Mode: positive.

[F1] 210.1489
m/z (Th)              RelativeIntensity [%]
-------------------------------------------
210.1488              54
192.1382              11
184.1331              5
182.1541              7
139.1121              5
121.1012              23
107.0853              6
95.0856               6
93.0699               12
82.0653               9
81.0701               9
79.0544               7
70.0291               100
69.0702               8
Composition C12H20NO2+; not identified further. Eluted at 4.3 min.
Fragment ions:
- 210.1488 precursor
- 192.1382 C12H18NO+ loss of H2O
- 184.1331 C10H18NO2+ loss of C2H2
- 182.1541 C11H20NO+ loss of CO
- 139.1121 C9H15O+ loss of C3H5NO
- 121.1012 C9H13+ loss of C3H7NO2
- 107.0853 C8H11+
- 95.0856 C7H11+
- 93.0699 C7H9+
- 82.0653 C5H8N+
- 81.0701 C6H9+
- 79.0544 C6H7+
- 70.0291 C3H4NO+
- 69.0702 C5H9+

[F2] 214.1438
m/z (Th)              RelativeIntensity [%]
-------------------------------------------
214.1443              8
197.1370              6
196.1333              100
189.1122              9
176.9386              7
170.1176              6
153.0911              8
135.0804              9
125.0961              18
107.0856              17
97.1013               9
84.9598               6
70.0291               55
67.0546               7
Composition C11H20NO3+; not identified further. Eluted at 4.3 min.
Fragment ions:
- 214.1443 precursor
- 196.1333 C11H18NO2+ loss of H2O
- 170.1176 C9H16NO2+ loss of C2H4O
- 153.0911 C9H13O2+ loss of C2H7NO
- 135.0804 C9H11O+ loss of C2H9NO2
- 125.0961 C8H13O+ loss of C3H7NO2
- 107.0856 C8H11+
- 97.1013 C7H13+
- 70.0291 C3H4NO+
- 67.0546 C5H7+

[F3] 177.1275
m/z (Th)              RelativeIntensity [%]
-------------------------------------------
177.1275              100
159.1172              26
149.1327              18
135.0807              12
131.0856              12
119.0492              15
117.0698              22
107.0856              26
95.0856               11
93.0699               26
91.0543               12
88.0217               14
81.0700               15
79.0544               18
Composition C12H17O+; not identified further. Eluted at 4.3 min.
Fragment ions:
- 177.1275 precursor
- 159.1172 C12H15+ loss of H2O
- 149.1327 C11H17+ loss of CO
- 135.0807 C9H11O+ loss of C3H6
- 131.0856 C10H11+ loss of C2H6O
- 119.0492 C8H7O+ loss of C4H10
- 117.0698 C9H9+ loss of C3H8O
- 107.0856 C8H11+ loss of C4H6O
- 95.0856 C7H11+ loss of C5H6O
- 93.0699 C7H9+ loss of C5H8O
- 91.0543 C7H7+ loss of C5H10O
- 81.0700 C6H9+ loss of C6H8O
- 79.0544 C6H7+ loss of C6H10O

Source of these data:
Mass spectrometer: Q Exactive
Study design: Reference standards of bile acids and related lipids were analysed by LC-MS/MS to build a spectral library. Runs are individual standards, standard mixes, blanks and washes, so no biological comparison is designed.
Run type: standard
Method: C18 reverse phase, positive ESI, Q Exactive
Data set: ONR Primary Bile acids
Accession: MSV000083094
